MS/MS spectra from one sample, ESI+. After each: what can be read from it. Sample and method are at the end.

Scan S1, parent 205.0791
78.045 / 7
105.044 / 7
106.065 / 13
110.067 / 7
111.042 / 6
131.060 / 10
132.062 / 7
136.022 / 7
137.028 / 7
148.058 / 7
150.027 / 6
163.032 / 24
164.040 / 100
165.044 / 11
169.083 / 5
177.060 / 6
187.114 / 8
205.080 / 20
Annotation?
C11H13N2S+; most likely C11H12N2S as [M+H]+. No structure assigned. Confidence 0.94. tR 3.4 min.
Candidates for C11H12N2S [M+H]+, with the chance of each: 6-methyl-2-prop-2-enylsulfanyl-1H-benzimidazole, C=CCSc1nc2ccc(C)cc2[nH]1, p=0.38; 4-methyl-2-prop-2-enylsulfanyl-1H-benzimidazole, C=CCSc1nc2c(C)cccc2[nH]1, p=0.04; none of these, p=0.58
Assigned peaks: m/z 205.080 C11H13N2S+ (precursor); m/z 163.032 C8H7N2S+ (loss of C3H6); m/z 136.022 C7H6NS+ (loss of C4H7N); m/z 131.060 C8H7N2+ (loss of C3H6S); m/z 106.065 C7H8N+ (loss of C4H5NS); m/z 105.044 C6H5N2+

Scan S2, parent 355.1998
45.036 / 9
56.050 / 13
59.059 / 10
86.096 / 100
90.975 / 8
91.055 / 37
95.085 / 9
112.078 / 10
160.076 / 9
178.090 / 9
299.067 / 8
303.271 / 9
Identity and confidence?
Ion formula C21H27N2O3+; adduct and structure open. Confidence 0.95. tR 6.3 min.
Assigned peaks: m/z 160.076 C10H10NO+; m/z 95.085 C7H11+; m/z 91.055 C7H7+; m/z 86.096 C5H12N+; m/z 59.059 C2H7N2+; m/z 56.050 C3H6N+

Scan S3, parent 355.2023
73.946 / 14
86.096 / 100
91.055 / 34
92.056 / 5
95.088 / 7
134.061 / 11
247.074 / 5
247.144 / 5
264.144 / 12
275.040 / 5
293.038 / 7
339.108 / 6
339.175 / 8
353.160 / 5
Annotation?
Ion formula C21H27N2O3+; adduct and structure open. Confidence 0.95. tR 7.8 min.
Assigned peaks: m/z 247.144 C14H19N2O2+; m/z 134.061 C8H8NO+; m/z 91.055 C7H7+; m/z 86.096 C5H12N+

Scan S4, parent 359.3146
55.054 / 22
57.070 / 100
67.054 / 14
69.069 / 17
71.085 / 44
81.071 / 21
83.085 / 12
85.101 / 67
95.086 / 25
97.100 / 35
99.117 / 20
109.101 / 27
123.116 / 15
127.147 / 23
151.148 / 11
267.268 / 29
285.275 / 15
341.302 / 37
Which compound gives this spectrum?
C21H42O4, [M+H]+: MG 18:0 or an isomer (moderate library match). tR 13.6 min.
Assigned peaks: m/z 341.302 C21H41O3+ (loss of H2O); m/z 267.268 C18H35O+ (loss of C3H8O3); m/z 151.148 C11H19+; m/z 123.116 C9H15+; m/z 109.101 C8H13+; m/z 99.117 C7H15+; m/z 97.100 C7H13+; m/z 95.086 C7H11+; m/z 85.101 C6H13+; m/z 83.085 C6H11+; m/z 81.071 C6H9+; m/z 71.085 C5H11+; m/z 69.069 C5H9+; m/z 67.054 C5H7+; m/z 57.070 C4H9+; m/z 55.054 C4H7+

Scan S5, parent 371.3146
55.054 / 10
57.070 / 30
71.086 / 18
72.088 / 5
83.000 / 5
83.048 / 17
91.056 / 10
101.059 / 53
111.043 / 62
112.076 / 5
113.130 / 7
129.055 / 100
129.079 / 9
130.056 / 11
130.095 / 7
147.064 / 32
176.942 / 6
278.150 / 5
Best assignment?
C22H42O4, [M+H]+: Di(2-ethylhexyl) adipate or an isomer (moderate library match). CCCCC(CC)COC(=O)CCCCC(=O)OCC(CC)CCCC. tR 14.3 min.
Assigned peaks: m/z 147.064 C6H11O4+; m/z 129.055 C6H9O3+; m/z 111.043 C6H7O2+; m/z 101.059 C5H9O2+; m/z 83.048 C5H7O+; m/z 71.086 C5H11+; m/z 57.070 C4H9+; m/z 55.054 C4H7+

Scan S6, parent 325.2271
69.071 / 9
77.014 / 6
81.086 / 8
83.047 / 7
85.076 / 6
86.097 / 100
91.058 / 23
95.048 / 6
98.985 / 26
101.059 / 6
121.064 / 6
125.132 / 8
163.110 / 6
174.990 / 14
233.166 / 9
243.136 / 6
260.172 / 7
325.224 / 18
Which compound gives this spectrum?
Ion formula C21H29N2O+; adduct and structure open. Confidence 0.93. tR 14.6 min.
Assigned peaks: m/z 325.224 C21H29N2O+ (precursor); m/z 233.166 C14H21N2O+ (loss of C7H8); m/z 163.110 C11H15O+; m/z 125.132 C9H17+; m/z 121.064 C8H9O+; m/z 95.048 C6H7O+; m/z 86.097 C5H12N+; m/z 85.076 C4H9N2+; m/z 83.047 C5H7O+; m/z 77.014 C4HN2+; m/z 69.071 C5H9+

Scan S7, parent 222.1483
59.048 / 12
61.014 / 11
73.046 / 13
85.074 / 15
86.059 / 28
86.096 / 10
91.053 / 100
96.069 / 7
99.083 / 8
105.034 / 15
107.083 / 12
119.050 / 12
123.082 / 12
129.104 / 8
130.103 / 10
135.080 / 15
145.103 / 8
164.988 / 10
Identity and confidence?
Ion formula C13H20NO2+; adduct and structure open. Confidence 0.97. tR 15.5 min.
Assigned peaks: m/z 135.080 C9H11O+ (loss of C4H9NO); m/z 119.050 C8H7O+; m/z 105.034 C7H5O+; m/z 91.053 C7H7+; m/z 86.096 C5H12N+; m/z 86.059 C4H8NO+; m/z 59.048 C3H7O+

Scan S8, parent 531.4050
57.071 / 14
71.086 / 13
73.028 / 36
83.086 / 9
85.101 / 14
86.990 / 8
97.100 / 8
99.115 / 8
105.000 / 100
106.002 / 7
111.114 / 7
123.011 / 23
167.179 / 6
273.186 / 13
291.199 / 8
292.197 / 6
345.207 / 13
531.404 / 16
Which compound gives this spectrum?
C30H58O5S, [M+H]+: CCCCCCCCCCCCOC(=O)CCSCCC(=O)OCCCCCCC(O)CCCCC or an isomer (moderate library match). The spectrum does not place double bonds or branches. tR 15.7 min.
Assigned peaks: m/z 531.404 C30H59O5S+ (precursor); m/z 345.207 C18H33O4S+; m/z 291.199 C15H31O3S+; m/z 167.179 C12H23+; m/z 123.011 C3H7O3S+; m/z 105.000 C3H5O2S+; m/z 99.115 C7H15+; m/z 97.100 C7H13+; m/z 85.101 C6H13+; m/z 83.086 C6H11+; m/z 73.028 C3H5O2+; m/z 71.086 C5H11+

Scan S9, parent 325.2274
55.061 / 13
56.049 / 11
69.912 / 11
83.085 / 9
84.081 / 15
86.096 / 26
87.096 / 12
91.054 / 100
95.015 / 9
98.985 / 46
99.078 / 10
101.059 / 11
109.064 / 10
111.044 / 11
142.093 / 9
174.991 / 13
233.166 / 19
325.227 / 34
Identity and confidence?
Ion formula C21H29N2O+; adduct and structure open. Confidence 0.98. tR 16.6 min.
Assigned peaks: m/z 325.227 C21H29N2O+ (precursor); m/z 233.166 C14H21N2O+ (loss of C7H8); m/z 109.064 C7H9O+; m/z 91.054 C7H7+; m/z 86.096 C5H12N+; m/z 84.081 C5H10N+; m/z 83.085 C6H11+; m/z 56.049 C3H6N+

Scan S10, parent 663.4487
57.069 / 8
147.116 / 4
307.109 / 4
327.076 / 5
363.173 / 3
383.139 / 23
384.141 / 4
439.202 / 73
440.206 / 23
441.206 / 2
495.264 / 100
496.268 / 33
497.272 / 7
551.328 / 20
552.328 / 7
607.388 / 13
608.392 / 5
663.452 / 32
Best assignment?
Putatively Tris(2,4-di-tert-butylphenyl)phosphate (C42H63O4P, [M+H]+): CC(C)(C)c1ccc(OP(=O)(Oc2ccc(C(C)(C)C)cc2C(C)(C)C)Oc2ccc(C(C)(C)C)cc2C(C)(C)C)c(C(C)(C)C)c1. tR 17.7 min.
Assigned peaks: m/z 663.452 C42H64O4P+ (precursor); m/z 607.388 C38H56O4P+ (loss of C4H8); m/z 551.328 C34H48O4P+; m/z 495.264 C30H40O4P+; m/z 439.202 C26H32O4P+; m/z 383.139 C22H24O4P+

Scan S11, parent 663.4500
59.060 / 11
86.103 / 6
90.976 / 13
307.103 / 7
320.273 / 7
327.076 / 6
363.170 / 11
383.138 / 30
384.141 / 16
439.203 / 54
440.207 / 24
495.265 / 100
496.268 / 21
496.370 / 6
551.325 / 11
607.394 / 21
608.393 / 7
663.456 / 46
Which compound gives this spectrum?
C42H63O4P, [M+H]+: Tris(2,4-di-tert-butylphenyl)phosphate or an isomer (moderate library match). CC(C)(C)c1ccc(OP(=O)(Oc2ccc(C(C)(C)C)cc2C(C)(C)C)Oc2ccc(C(C)(C)C)cc2C(C)(C)C)c(C(C)(C)C)c1. tR 18.6 min.
Assigned peaks: m/z 663.456 C42H64O4P+ (precursor); m/z 607.394 C38H56O4P+ (loss of C4H8); m/z 551.325 C34H48O4P+; m/z 495.265 C30H40O4P+; m/z 439.203 C26H32O4P+; m/z 383.138 C22H24O4P+

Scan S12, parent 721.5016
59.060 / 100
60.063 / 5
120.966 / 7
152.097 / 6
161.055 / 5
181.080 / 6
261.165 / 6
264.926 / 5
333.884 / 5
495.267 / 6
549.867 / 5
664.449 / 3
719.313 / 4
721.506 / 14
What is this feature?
Unassigned. tR 19.1 min.

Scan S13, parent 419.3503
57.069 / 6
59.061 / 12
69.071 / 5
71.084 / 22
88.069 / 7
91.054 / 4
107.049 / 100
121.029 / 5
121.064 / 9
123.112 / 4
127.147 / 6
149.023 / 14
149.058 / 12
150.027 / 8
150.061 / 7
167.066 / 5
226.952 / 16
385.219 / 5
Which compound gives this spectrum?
C27H47O3+; most likely C27H46O3 as [M+H]+. No structure assigned. Confidence 0.96. tR 20.1 min.
Candidates for C27H46O3 [M+H]+, with the chance of each: octadecyl 3-(4-hydroxyphenyl)propanoate, CCCCCCCCCCCCCCCCCCOC(=O)CCc1ccc(O)cc1, p=0.16; none of these, p=0.84
Assigned peaks: m/z 149.058 C9H9O2+; m/z 127.147 C9H19+; m/z 121.064 C8H9O+; m/z 121.029 C7H5O2+; m/z 107.049 C7H7O+; m/z 91.054 C7H7+; m/z 71.084 C5H11+; m/z 69.071 C5H9+; m/z 57.069 C4H9+

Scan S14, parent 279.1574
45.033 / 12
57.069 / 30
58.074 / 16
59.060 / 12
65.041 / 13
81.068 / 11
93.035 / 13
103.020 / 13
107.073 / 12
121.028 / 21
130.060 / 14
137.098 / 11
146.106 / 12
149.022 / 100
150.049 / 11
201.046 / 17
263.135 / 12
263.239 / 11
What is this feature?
C16H23O4+; most likely C16H22O4 as [M+H]+. No structure assigned. Likely class: Benzene and substituted derivatives. Confidence 0.98. tR 20.6 min.
Candidates for C16H22O4 [M+H]+, with the chance of each: Dibutyl phthalate, CCCCOC(=O)c1ccccc1C(=O)OCCCC, p=0.35; Octyl hydrogen phthalate, CCCCCCCCOC(=O)c1ccccc1C(=O)O, p=0.14; 2-(2-methylheptoxycarbonyl)benzoic acid, CCCCCC(C)COC(=O)c1ccccc1C(=O)O, p=0.06; Butyl isobutyl phthalate, CCCCOC(=O)c1ccccc1C(=O)OCC(C)C, p=0.05; Diisobutyl phthalate, CC(C)COC(=O)c1ccccc1C(=O)OCC(C)C, p=0.05; none of these, p=0.35
Assigned peaks: m/z 149.022 C8H5O3+; m/z 121.028 C7H5O2+; m/z 93.035 C6H5O+; m/z 81.068 C6H9+; m/z 57.069 C4H9+; m/z 45.033 C2H5O+

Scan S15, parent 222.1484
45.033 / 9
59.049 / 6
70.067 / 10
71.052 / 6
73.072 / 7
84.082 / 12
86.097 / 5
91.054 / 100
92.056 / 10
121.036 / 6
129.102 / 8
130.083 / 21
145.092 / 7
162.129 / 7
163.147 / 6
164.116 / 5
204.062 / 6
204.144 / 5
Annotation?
Ion formula C13H20NO2+; adduct and structure open. Confidence 0.99. tR 20.6 min.
Assigned peaks: m/z 163.147 C12H19+ (loss of CHNO2); m/z 91.054 C7H7+; m/z 86.097 C5H12N+; m/z 84.082 C5H10N+; m/z 59.049 C3H7O+; m/z 45.033 C2H5O+

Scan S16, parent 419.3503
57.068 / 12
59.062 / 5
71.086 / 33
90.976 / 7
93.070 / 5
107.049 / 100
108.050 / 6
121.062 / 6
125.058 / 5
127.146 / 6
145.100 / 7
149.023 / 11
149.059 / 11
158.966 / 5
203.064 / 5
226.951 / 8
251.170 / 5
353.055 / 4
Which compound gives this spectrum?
C27H47O3+; most likely C27H46O3 as [M+H]+. No structure assigned. Confidence 0.95. tR 21.6 min.
Candidates for C27H46O3 [M+H]+, with the chance of each: octadecyl 3-(4-hydroxyphenyl)propanoate, CCCCCCCCCCCCCCCCCCOC(=O)CCc1ccc(O)cc1, p=0.16; none of these, p=0.84
Assigned peaks: m/z 149.059 C9H9O2+; m/z 145.100 C11H13+; m/z 127.146 C9H19+; m/z 125.058 C7H9O2+; m/z 107.049 C7H7O+; m/z 93.070 C7H9+; m/z 71.086 C5H11+

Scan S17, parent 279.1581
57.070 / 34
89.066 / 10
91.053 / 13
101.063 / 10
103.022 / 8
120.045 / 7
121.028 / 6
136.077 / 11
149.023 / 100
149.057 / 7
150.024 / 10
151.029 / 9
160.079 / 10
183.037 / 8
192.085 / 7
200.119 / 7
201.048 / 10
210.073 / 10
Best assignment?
C16H23O4+; most likely C16H22O4 as [M+H]+. No structure assigned. Confidence 0.92. tR 22.1 min.
Candidates for C16H22O4 [M+H]+, with the chance of each: Dibutyl phthalate, CCCCOC(=O)c1ccccc1C(=O)OCCCC, p=0.26; Diisobutyl phthalate, CC(C)COC(=O)c1ccccc1C(=O)OCC(C)C, p=0.05; O=C1CCC2(CC1)OOC1(O2)C2CC3CC(C2)CC1C3, p=0.04; Butyl isobutyl phthalate, CCCCOC(=O)c1ccccc1C(=O)OCC(C)C, p=0.04; none of these, p=0.61
Assigned peaks: m/z 149.023 C8H5O3+; m/z 121.028 C7H5O2+; m/z 91.053 C7H7+; m/z 57.070 C4H9+

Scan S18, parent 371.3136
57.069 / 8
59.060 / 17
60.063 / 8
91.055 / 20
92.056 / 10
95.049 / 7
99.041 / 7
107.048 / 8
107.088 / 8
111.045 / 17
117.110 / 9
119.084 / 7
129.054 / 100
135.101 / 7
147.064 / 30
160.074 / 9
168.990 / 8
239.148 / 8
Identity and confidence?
Ion formula C22H43O4+; adduct and structure open. Confidence 0.98. tR 25.2 min.
Assigned peaks: m/z 147.064 C6H11O4+; m/z 135.101 C6H15O3+; m/z 129.054 C6H9O3+; m/z 119.084 C9H11+; m/z 111.045 C6H7O2+; m/z 107.048 C7H7O+; m/z 95.049 C6H7O+; m/z 91.055 C7H7+; m/z 57.069 C4H9+

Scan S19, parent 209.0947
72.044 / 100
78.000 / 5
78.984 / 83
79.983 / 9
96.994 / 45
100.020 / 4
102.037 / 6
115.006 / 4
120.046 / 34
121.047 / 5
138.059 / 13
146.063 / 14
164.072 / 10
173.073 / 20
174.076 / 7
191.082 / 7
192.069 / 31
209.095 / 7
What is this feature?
C7H17N2O3S+; most likely C7H16N2O3S as [M+H]+. No structure assigned. Confidence 0.95. tR 27.9 min.
Assigned peaks: m/z 209.095 C7H17N2O3S+ (precursor); m/z 192.069 C7H14NO3S+ (loss of NH3); m/z 173.073 C7H13N2OS+ (loss of 2 H2O); m/z 164.072 C6H14NO2S+ (loss of CH3NO); m/z 146.063 C6H12NOS+ (loss of CH5NO2); m/z 138.059 C4H12NO2S+ (loss of C3H5NO); m/z 120.046 C4H10NOS+ (loss of C3H7NO2); m/z 102.037 C4H8NS+; m/z 96.994 CH5O3S+; m/z 78.984 CH3O2S+; m/z 78.000 CH4NOS+; m/z 72.044 C3H6NO+

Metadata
Species: Nepenthes x ventrata
Acquired on: Bruker Daltonics maXis series
This injection: treatment: fed Drosophila melanogaster; material: pitcher tissue; time: 72 h; method: diluted 1:10 injection, positive mode; extract: non-polar (MTBE)
Study: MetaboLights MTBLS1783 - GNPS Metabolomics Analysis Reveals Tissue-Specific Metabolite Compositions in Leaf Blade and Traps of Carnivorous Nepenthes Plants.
